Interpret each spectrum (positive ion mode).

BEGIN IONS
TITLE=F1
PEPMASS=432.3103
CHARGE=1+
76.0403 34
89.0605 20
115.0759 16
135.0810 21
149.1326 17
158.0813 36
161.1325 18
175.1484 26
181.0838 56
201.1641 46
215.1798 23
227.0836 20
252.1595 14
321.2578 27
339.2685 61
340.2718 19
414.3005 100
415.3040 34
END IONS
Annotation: [M+H-H2O]+ of C26H43NO5: Glycoursodeoxycholic acid, CC(CCC(=O)NCC(=O)O)C1CCC2C3C(O)CC4CC(O)CCC4(C)C3CCC12C, or an isomer much like it. Likely class: Steroids and steroid derivatives. tR 11.9 min.
Candidates for C26H43NO5 [M+H-H2O]+, with the chance of each: Glycoursodeoxycholic acid, CC(CCC(=O)NCC(=O)O)C1CCC2C3C(O)CC4CC(O)CCC4(C)C3CCC12C, p=0.45 | Glycohyodeoxycholic acid, CC(CCC(=O)NCC(=O)O)C1CCC2C3CC(O)C4CC(O)CCC4(C)C3CCC12C, p=0.06 | glycodeoxycholic acid, CC(CCC(=O)NCC(=O)O)C1CCC2C3CCC4CC(O)CCC4(C)C3CC(O)C12C, p=0.03 | other, p=0.46
Peaks: 414.3005 = C26H40NO3+ loss of H2O | 339.2685 = C24H35O+ loss of C2H7NO3 | 321.2578 = C24H33+ loss of C2H9NO4 | 252.1595 = C14H22NO3+ loss of C12H20O | 215.1798 = C16H23+ | 201.1641 = C15H21+ | 175.1484 = C13H19+ | 161.1325 = C12H17+ | 158.0813 = C7H12NO3+ | 149.1326 = C11H17+ | 135.0810 = C9H11O+ | 115.0759 = C6H11O2+ | 76.0403 = C2H6NO2+

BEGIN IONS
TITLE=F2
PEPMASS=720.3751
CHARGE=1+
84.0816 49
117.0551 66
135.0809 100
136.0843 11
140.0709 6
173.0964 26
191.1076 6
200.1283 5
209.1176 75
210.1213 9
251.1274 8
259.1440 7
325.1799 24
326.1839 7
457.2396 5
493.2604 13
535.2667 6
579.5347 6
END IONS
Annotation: Ion formula C41H54NO10+; adduct and structure open. Likely class: Benzene and substituted derivatives. tR 11.8 min.
Peaks: 493.2604 = C30H37O6+ | 457.2396 = C30H33O4+ | 325.1799 = C21H25O3+ | 251.1274 = C14H19O4+ | 209.1176 = C12H17O3+ | 200.1283 = C10H18NO3+ | 191.1076 = C12H15O2+ | 173.0964 = C12H13O+ | 135.0809 = C9H11O+ | 117.0551 = C5H9O3+

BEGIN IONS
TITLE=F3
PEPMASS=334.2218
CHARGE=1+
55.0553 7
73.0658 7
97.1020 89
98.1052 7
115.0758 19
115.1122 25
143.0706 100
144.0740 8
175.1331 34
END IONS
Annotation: Likely formula C16H28O6 ([M+NH4]+, ion C16H32NO6+). tR 12.0 min.
Peaks: 175.1331 = C9H19O3+ loss of C7H13NO3 | 115.1122 = C7H15O+ | 115.0758 = C6H11O2+ | 97.1020 = C7H13+ | 73.0658 = C4H9O+ | 55.0553 = C4H7+

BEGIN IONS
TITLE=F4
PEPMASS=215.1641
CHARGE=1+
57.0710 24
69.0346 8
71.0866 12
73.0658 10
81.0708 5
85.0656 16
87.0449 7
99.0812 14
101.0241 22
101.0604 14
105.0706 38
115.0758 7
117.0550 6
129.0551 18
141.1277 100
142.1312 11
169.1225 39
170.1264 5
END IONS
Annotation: Likely formula C12H22O3 ([M+H]+, ion C12H23O3+). tR 11.8 min.
Candidates for C12H22O3 [M+H]+, with the chance of each: ethyl 5-oxodecanoate, CCCCCC(=O)CCCC(=O)OCC, p=0.42 | other, p=0.58
Peaks: 169.1225 = C10H17O2+ loss of C2H6O | 141.1277 = C9H17O+ loss of C3H6O2 | 129.0551 = C6H9O3+ loss of C6H14 | 117.0550 = C5H9O3+ loss of C7H14 | 115.0758 = C6H11O2+ loss of C6H12O | 105.0706 = C8H9+ loss of C4H14O3 | 101.0604 = C5H9O2+ loss of C7H14O | 101.0241 = C4H5O3+ loss of C8H18 | 99.0812 = C6H11O+ loss of C6H12O2 | 87.0449 = C4H7O2+ loss of C8H16O | 85.0656 = C5H9O+ loss of C7H14O2 | 81.0708 = C6H9+ loss of C6H14O3 | 73.0658 = C4H9O+ loss of C8H14O2 | 71.0866 = C5H11+ loss of C7H12O3 | 69.0346 = C4H5O+ loss of C8H18O2 | 57.0710 = C4H9+ loss of C8H14O3

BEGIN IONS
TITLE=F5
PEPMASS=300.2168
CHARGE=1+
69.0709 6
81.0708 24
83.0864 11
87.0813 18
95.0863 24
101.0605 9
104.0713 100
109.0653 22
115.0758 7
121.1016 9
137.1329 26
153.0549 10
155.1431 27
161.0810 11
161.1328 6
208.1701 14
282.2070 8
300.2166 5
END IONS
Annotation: Likely formula C16H29NO4 ([M+H]+, ion C16H30NO4+). tR 11.8 min.
Peaks: 300.2166 = precursor | 282.2070 = C16H28NO3+ loss of H2O | 208.1701 = C13H22NO+ loss of C3H8O3 | 161.1328 = C12H17+ loss of C4H13NO4 | 161.0810 = C7H13O4+ loss of C9H17N | 155.1431 = C10H19O+ loss of C6H11NO3 | 153.0549 = C8H9O3+ loss of C8H21NO | 137.1329 = C10H17+ loss of C6H13NO4 | 121.1016 = C9H13+ loss of C7H17NO4 | 115.0758 = C6H11O2+ loss of C10H19NO2 | 109.0653 = C7H9O+ loss of C9H21NO3 | 104.0713 = C4H10NO2+ loss of C12H20O2 | 101.0605 = C5H9O2+ loss of C11H21NO2 | 95.0863 = C7H11+ | 87.0813 = C5H11O+ | 83.0864 = C6H11+ | 81.0708 = C6H9+ | 69.0709 = C5H9+

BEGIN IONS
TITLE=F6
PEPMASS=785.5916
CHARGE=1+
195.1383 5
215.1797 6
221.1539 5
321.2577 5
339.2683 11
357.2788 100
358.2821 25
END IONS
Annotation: Ion formula C48H81O8+; adduct and structure open. Likely class: Steroids and steroid derivatives. tR 11.9 min.
Candidates for C24H40O4 [2M+H]+, with the chance of each: Deoxycholic acid, CC(CCC(=O)O)C1CCC2C3CCC4CC(O)CCC4(C)C3CC(O)C12C, p=0.30 | ChenoDeoxyCholic acid, CC(CCC(=O)O)C1CCC2C3C(O)CC4CC(O)CCC4(C)C3CCC12C, p=0.14 | Hyodeoxycholic acid, CC(CCC(=O)O)C1CCC2C3CC(O)C4CC(O)CCC4(C)C3CCC12C, p=0.07 | 1beta,3alpha-Dihydroxy-5beta-cholan-24-oic Acid, CC(CCC(=O)O)C1CCC2C3CCC4CC(O)CC(O)C4(C)C3CCC12C, p=0.04 | CC(CCC(=O)O)C1CCC2C3CCC4CC(O)CCC4(C)C3C(O)CC12C, p=0.04 | other, p=0.41
Peaks: 357.2788 = C24H37O2+ | 339.2683 = C24H35O+ | 321.2577 = C24H33+ | 221.1539 = C14H21O2+ | 215.1797 = C16H23+ | 195.1383 = C12H19O2+

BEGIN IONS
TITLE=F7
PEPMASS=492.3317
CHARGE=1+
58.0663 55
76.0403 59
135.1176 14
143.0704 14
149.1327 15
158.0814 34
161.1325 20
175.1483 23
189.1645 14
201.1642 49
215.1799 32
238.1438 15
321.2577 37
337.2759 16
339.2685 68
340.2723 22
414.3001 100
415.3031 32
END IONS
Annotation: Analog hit: a known compound | CC(=O)OCC(NC1CCC2(C)C(C1)CC(O)C1C2CCC2(C)C(C(C)CCC(=O)NCC(=O)O)CCC12)C(=O)O | [M+H]+ | delta -87.0320 | -C3H5NO2. Formula C28H45NO6, [M+H]+. The formula is firmer than the structure. tR 11.9 min.
Peaks: 414.3001 = C26H40NO3+ loss of C2H6O3 | 339.2685 = C24H35O+ loss of C4H11NO5 | 238.1438 = C13H20NO3+ | 215.1799 = C16H23+ | 201.1642 = C15H21+ | 189.1645 = C14H21+ | 175.1483 = C13H19+ | 161.1325 = C12H17+ | 158.0814 = C7H12NO3+ | 149.1327 = C11H17+ | 135.1176 = C10H15+ | 76.0403 = C2H6NO2+ | 58.0663 = C3H8N+

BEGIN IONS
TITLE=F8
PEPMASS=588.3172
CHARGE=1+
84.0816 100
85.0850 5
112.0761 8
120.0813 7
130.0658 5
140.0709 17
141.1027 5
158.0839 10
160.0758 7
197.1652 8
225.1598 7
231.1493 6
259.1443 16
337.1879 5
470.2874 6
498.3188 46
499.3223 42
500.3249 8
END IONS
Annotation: Likely formula C33H41N5O5 ([M+H]+, ion C33H42N5O5+). Likely class: Carboxylic acids and derivatives. tR 11.9 min.
Peaks: 499.3223 = C32H41N3O2+• | 337.1879 = C16H25N4O4+ | 259.1443 = C15H19N2O2+ | 231.1493 = C14H19N2O+ | 225.1598 = C12H21N2O2+ | 197.1652 = C11H21N2O+ | 160.0758 = C10H10NO+ | 158.0839 = C10H10N2+• | 141.1027 = C7H13N2O+ | 140.0709 = C7H10NO2+ | 130.0658 = C9H8N+ | 120.0813 = C8H10N+ | 112.0761 = C6H10NO+ | 84.0816 = C5H10N+

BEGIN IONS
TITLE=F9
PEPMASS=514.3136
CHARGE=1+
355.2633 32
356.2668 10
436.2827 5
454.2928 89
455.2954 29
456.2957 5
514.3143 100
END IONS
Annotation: Likely formula C28H45NO6 ([M+Na]+, ion C28H45NNaO6+). Likely class: Steroids and steroid derivatives. tR 11.9 min.
Peaks: 514.3143 = precursor | 454.2928 = C26H41NNaO4+ loss of C2H4O2 | 436.2827 = C26H39NNaO3+ loss of C2H6O3

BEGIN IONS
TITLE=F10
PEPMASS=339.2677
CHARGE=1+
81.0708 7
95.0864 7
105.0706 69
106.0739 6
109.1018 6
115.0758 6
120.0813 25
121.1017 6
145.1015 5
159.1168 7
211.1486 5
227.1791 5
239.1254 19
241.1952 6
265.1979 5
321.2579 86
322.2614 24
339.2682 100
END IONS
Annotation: Formula only (level 4): ion C24H35O+; adduct uncertain. May be an in-source fragment of F7. tR 11.9 min.
Peaks: 339.2682 = precursor | 321.2579 = C24H33+ loss of H2O | 241.1952 = C18H25+ loss of C6H10O | 227.1791 = C17H23+ loss of C7H12O | 211.1486 = C16H19+ loss of C8H16O | 159.1168 = C12H15+ loss of C12H20O | 145.1015 = C11H13+ loss of C13H22O | 121.1017 = C9H13+ | 109.1018 = C8H13+ | 105.0706 = C8H9+ | 95.0864 = C7H11+ | 81.0708 = C6H9+

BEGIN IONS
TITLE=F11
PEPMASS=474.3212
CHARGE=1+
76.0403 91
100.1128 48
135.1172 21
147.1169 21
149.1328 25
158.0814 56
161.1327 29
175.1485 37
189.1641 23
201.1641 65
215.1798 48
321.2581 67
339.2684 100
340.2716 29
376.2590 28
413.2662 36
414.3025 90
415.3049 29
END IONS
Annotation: Ion formula C28H44NO5+; adduct and structure open. Likely class: Steroids and steroid derivatives. tR 11.9 min.
Peaks: 414.3025 = C26H40NO3+ loss of C2H4O2 | 339.2684 = C24H35O+ loss of C4H9NO4 | 321.2581 = C24H33+ loss of C4H11NO5 | 215.1798 = C16H23+ | 201.1641 = C15H21+ | 189.1641 = C14H21+ | 175.1485 = C13H19+ | 161.1327 = C12H17+ | 158.0814 = C7H12NO3+ | 149.1328 = C11H17+ | 147.1169 = C11H15+ | 135.1172 = C10H15+ | 100.1128 = C6H14N+ | 76.0403 = C2H6NO2+

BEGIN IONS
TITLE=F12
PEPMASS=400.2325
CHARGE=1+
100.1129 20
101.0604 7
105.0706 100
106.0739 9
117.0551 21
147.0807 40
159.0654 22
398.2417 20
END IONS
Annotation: Ion formula C20H34NO7+; adduct and structure open. tR 11.9 min.
Peaks: 159.0654 = C7H11O4+ | 147.0807 = C10H11O+ | 117.0551 = C5H9O3+ | 105.0706 = C8H9+ | 101.0604 = C5H9O2+

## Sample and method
Organism or sample type: Fusarium fujikuroi
Mass spectrometer: Q Exactive
Medium: high-nitrogen ICI medium (60 mM NH4NO3)
Treatment: unconditioned medium control
Material: culture extract
Data set: Fusarium
MassIVE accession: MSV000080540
